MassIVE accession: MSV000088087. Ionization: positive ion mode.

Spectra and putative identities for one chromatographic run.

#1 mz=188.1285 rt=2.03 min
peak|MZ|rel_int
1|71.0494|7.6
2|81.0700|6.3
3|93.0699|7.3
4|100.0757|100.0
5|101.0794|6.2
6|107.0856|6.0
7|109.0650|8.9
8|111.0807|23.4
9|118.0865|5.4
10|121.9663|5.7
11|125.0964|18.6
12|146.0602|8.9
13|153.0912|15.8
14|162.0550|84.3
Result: Ion formula C9H18NO3+; adduct and structure open. (p = 1.00)

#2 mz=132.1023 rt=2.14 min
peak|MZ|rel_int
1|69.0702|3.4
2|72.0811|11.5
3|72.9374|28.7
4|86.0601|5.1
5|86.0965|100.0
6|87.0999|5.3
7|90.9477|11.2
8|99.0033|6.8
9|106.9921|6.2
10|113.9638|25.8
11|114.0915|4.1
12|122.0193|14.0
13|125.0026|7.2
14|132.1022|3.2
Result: C6H14NO2+; most likely C6H13NO2 as [M+H]+. No structure assigned. Class: Carboxylic acids and derivatives. (p = 0.98).
Ranked candidates for C6H13NO2 [M+H]+: Leucine, CC(C)CC(N)C(=O)O: 29%; Isoleucine, CCC(C)C(N)C(=O)O: 12%; Norleucine, CCCCC(N)C(=O)O: 5%; none of these: 54%

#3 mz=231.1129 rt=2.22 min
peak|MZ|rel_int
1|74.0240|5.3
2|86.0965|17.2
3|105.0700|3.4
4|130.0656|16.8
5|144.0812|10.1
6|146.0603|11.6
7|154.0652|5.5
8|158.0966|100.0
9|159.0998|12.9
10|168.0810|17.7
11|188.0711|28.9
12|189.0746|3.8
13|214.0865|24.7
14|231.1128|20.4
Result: Tetrahydroharman-3-carboxylic acid, C13H14N2O2, [M+H]+, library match (level 2). SMILES CC1NC(C(=O)O)Cc2c1[nH]c1ccccc21. Compound class: Harmala alkaloids.

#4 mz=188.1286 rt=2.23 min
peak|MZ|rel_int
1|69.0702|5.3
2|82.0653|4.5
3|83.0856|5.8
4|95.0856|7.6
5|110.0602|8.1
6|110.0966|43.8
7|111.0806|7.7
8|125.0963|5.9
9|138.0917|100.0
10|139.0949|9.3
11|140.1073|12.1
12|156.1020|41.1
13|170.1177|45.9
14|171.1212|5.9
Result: C9H18NO3+; most likely C9H17NO3 as [M+H]+. No structure assigned. (p = 0.99)

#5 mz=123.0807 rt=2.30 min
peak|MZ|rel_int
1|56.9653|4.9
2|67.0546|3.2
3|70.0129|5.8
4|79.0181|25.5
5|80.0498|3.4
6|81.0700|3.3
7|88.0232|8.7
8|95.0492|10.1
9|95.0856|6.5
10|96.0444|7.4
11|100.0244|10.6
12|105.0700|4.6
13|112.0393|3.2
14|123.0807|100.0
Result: C8H11O+; most likely C8H10O as [M+H]+. No structure assigned. (p = 0.94)

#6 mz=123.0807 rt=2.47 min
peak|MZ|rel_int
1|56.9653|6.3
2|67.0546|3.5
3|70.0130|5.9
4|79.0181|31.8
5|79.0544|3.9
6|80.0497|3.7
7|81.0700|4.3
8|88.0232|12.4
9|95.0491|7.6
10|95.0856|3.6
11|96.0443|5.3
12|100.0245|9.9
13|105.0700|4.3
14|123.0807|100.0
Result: C8H11O+; most likely C8H10O as [M+H]+. No structure assigned. (p = 0.94)

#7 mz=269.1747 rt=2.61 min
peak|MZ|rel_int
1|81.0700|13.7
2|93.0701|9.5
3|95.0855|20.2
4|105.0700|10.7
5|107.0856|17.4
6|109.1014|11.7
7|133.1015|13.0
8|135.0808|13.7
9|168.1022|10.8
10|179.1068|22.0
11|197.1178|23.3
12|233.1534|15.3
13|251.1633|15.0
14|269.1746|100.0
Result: The ion is best explained as C15H25O4+.

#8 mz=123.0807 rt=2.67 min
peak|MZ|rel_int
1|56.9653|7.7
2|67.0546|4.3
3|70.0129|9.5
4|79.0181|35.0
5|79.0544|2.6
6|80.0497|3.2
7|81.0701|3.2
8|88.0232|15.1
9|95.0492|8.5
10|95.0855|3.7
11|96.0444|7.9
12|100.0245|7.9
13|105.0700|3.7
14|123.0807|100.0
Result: C8H11O+; most likely C8H10O as [M+H]+. No structure assigned. (p = 0.96)

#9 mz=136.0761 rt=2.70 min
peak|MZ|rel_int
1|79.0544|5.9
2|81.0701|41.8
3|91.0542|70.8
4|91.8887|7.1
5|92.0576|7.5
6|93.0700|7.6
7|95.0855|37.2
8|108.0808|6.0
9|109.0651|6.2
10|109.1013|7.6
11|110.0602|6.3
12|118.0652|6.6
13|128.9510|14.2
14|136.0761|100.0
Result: Ion formula C8H10NO+; adduct and structure open. (p = 1.00)

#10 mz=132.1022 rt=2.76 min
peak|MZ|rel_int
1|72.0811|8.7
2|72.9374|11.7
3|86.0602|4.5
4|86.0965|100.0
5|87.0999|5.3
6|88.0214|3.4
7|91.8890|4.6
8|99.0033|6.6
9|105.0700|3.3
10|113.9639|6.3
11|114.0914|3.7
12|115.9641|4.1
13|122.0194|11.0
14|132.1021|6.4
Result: C6H14NO2+; most likely C6H13NO2 as [M+H]+. No structure assigned. Class: Carboxylic acids and derivatives. (p = 0.97).
Ranked candidates for C6H13NO2 [M+H]+: Leucine, CC(C)CC(N)C(=O)O: 14%; Isoleucine, CCC(C)C(N)C(=O)O: 12%; Norleucine, CCCCC(N)C(=O)O: 5%; none of these: 69%

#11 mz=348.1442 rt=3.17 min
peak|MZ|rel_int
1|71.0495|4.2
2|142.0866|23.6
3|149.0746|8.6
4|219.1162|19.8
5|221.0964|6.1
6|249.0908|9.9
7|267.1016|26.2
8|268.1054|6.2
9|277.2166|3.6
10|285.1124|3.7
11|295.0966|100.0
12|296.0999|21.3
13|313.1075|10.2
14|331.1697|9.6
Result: Ion formula C18H22NO6+; adduct and structure open. (p = 1.00)

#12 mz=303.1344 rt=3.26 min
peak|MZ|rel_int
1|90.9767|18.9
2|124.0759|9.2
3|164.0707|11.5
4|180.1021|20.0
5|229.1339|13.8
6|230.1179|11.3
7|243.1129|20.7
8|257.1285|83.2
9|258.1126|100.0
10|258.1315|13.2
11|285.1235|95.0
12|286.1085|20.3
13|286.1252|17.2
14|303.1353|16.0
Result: Ion formula C16H19N2O4+; adduct and structure open. (p = 1.00)

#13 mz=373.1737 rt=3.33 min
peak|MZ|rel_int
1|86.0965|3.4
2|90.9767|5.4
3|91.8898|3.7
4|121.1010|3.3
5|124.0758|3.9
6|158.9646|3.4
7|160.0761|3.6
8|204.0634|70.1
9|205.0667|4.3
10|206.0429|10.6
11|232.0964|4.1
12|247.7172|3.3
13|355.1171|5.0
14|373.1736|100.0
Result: Unknown.

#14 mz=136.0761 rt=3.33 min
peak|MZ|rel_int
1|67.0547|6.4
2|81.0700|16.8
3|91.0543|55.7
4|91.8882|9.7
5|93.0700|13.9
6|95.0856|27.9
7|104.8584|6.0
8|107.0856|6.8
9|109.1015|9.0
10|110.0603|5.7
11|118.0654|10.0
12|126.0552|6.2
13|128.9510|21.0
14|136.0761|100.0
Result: Ion formula C8H10NO+; adduct and structure open. (p = 1.00)

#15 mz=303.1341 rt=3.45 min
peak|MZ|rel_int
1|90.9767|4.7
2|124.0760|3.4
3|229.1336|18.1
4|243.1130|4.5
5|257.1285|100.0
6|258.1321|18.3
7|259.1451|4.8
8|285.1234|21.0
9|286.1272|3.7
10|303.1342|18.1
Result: Ion formula C16H19N2O4+; adduct and structure open. (p = 1.00)

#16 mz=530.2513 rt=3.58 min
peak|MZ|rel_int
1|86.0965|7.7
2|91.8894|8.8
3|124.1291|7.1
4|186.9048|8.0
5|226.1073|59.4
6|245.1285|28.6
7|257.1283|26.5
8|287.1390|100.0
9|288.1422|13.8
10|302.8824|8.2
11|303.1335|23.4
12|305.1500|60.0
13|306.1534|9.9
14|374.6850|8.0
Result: No confident match or formula.

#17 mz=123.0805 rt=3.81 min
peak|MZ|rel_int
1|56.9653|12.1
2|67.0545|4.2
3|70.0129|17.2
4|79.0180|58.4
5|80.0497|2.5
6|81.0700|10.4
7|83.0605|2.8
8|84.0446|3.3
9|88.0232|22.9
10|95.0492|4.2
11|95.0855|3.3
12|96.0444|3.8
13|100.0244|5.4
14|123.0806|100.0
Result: C8H11O+; most likely C8H10O as [M+H]+. No structure assigned. (p = 0.99)

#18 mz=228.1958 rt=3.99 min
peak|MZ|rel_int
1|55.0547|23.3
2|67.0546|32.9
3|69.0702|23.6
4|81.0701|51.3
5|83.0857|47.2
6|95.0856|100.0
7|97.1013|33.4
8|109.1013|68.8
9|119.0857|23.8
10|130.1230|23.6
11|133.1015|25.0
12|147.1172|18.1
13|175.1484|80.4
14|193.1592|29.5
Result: Ion formula C13H26NO2+; adduct and structure open. Class: Fatty Acyls. (p = 1.00)

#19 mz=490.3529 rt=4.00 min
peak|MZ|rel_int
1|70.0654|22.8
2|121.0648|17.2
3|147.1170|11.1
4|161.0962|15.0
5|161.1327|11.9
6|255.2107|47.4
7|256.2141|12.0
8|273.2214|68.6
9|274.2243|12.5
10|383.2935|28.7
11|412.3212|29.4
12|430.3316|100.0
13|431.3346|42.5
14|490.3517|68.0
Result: C29H48NO5+; most likely C29H47NO5 as [M+H]+. No structure assigned. Class: Steroids and steroid derivatives. (p = 0.91).
Ranked candidates for C29H47NO5 [M+H]+: CC(=O)OC1CC(CO)CNC12OC1CC3C4CCC5CC(O)CCC5(C)C4CCC3(C)C1C2C (in silico): 15%; CC(=O)OC1CCC2(C)C(CCC3C2CCC2(C)C3CC3OC4(NCC(CO)CC4O)C(C)C32)C1 (in silico): 3%; none of these: 82%

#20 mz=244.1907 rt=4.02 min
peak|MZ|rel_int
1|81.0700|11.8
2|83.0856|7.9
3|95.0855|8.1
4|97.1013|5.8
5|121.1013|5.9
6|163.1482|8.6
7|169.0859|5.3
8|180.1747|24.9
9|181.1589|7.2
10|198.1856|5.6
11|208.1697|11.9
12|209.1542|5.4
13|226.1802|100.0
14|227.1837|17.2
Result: C13H26NO3+; most likely C13H25NO3 as [M+H]+. No structure assigned. Class: Fatty Acyls. (p = 0.95).
Ranked candidates for C13H25NO3 [M+H]+: 13-amino-13-oxotridecanoic acid, NC(=O)CCCCCCCCCCCC(=O)O (in silico): 21%; none of these: 79%

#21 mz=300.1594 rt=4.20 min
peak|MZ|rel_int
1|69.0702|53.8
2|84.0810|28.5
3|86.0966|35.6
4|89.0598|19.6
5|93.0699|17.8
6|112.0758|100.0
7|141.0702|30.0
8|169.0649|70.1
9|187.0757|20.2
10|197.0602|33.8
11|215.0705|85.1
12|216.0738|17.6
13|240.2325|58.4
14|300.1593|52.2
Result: C18H22NO3+; most likely C18H21NO3 as [M+H]+. No structure assigned. (p = 0.95).
Ranked candidates for C18H21NO3 [M+H]+: O=C(C=CC=CC=Cc1ccc(O)c(O)c1)N1CCCCC1: 45%; O=C(CC=CC=Cc1ccc2c(c1)OCO2)N1CCCCC1: 9%; none of these: 46%

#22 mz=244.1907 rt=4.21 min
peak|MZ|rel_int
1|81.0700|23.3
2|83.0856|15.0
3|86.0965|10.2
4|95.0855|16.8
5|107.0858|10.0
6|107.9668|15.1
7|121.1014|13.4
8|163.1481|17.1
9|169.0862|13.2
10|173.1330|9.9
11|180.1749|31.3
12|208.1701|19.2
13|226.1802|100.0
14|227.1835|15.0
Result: C13H26NO3+; most likely C13H25NO3 as [M+H]+. No structure assigned. Class: Fatty Acyls. (p = 0.94).
Ranked candidates for C13H25NO3 [M+H]+: 13-amino-13-oxotridecanoic acid, NC(=O)CCCCCCCCCCCC(=O)O (in silico): 21%; none of these: 79%

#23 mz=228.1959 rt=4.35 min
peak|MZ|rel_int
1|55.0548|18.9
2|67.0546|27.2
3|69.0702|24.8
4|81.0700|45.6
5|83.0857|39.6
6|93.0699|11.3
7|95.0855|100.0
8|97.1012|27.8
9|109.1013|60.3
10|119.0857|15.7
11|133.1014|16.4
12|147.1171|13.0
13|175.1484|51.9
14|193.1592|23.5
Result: Ion formula C13H26NO2+; adduct and structure open. Class: Fatty Acyls. (p = 1.00)

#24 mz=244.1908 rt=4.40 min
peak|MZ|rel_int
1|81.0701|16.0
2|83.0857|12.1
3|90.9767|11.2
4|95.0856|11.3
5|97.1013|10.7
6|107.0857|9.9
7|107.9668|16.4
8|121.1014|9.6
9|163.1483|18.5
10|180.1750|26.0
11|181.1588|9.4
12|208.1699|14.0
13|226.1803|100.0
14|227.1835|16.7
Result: C13H26NO3+; most likely C13H25NO3 as [M+H]+. No structure assigned. Class: Fatty Acyls. (p = 0.93).
Ranked candidates for C13H25NO3 [M+H]+: 13-amino-13-oxotridecanoic acid, NC(=O)CCCCCCCCCCCC(=O)O (in silico): 21%; none of these: 79%

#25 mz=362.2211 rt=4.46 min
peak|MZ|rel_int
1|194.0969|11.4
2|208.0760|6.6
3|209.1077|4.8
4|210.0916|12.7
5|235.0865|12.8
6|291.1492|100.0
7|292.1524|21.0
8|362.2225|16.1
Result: Unknown.

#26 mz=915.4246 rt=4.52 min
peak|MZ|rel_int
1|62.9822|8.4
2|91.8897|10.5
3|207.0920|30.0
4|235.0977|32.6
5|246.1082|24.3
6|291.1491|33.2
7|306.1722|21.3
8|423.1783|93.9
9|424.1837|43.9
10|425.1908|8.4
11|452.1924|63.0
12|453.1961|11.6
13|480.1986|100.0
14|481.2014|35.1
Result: No confident match or formula.

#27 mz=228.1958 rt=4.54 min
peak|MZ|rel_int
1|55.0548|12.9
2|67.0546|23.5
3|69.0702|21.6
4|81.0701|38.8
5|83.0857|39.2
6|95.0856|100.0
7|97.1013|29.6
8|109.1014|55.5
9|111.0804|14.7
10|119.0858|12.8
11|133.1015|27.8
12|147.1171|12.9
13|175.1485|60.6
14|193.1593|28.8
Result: Ion formula C13H26NO2+; adduct and structure open. Class: Fatty Acyls. (p = 1.00)

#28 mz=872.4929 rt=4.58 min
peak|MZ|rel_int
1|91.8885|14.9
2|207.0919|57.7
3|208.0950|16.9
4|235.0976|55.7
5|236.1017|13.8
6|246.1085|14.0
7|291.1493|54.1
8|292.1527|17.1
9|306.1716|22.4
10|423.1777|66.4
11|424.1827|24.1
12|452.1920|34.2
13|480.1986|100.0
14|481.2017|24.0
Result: Not annotated.

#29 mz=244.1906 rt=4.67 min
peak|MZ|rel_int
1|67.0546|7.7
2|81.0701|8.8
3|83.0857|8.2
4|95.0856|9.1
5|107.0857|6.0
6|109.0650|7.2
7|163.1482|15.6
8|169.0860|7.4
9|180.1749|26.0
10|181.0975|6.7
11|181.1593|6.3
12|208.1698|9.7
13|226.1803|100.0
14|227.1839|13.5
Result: C13H26NO3+; most likely C13H25NO3 as [M+H]+. No structure assigned. Class: Fatty Acyls. (p = 0.94).
Ranked candidates for C13H25NO3 [M+H]+: 13-amino-13-oxotridecanoic acid, NC(=O)CCCCCCCCCCCC(=O)O (in silico): 21%; none of these: 79%

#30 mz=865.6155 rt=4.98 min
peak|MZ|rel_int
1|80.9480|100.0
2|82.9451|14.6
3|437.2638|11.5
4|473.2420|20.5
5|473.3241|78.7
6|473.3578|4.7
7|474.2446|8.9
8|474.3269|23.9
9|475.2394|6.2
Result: No confident match or formula.

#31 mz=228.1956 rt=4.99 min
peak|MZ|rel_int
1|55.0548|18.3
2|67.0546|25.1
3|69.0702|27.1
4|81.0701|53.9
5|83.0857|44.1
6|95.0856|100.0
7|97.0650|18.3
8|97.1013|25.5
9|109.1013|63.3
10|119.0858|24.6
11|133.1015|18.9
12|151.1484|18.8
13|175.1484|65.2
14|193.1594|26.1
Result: Ion formula C13H26NO2+; adduct and structure open. Class: Fatty Acyls. (p = 1.00)

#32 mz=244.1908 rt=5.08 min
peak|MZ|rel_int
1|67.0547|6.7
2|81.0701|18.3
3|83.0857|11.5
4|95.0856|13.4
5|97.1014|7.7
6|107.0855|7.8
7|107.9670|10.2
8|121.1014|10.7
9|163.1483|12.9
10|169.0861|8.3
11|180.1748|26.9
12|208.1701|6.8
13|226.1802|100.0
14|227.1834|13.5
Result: C13H26NO3+; most likely C13H25NO3 as [M+H]+. No structure assigned. Class: Fatty Acyls. (p = 0.94).
Ranked candidates for C13H25NO3 [M+H]+: 13-amino-13-oxotridecanoic acid, NC(=O)CCCCCCCCCCCC(=O)O (in silico): 21%; none of these: 79%

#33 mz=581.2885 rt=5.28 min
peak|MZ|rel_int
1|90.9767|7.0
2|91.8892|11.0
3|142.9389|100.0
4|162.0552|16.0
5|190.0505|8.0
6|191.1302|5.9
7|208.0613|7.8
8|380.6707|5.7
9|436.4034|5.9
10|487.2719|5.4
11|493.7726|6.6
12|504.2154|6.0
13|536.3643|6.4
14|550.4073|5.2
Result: No confident match or formula.
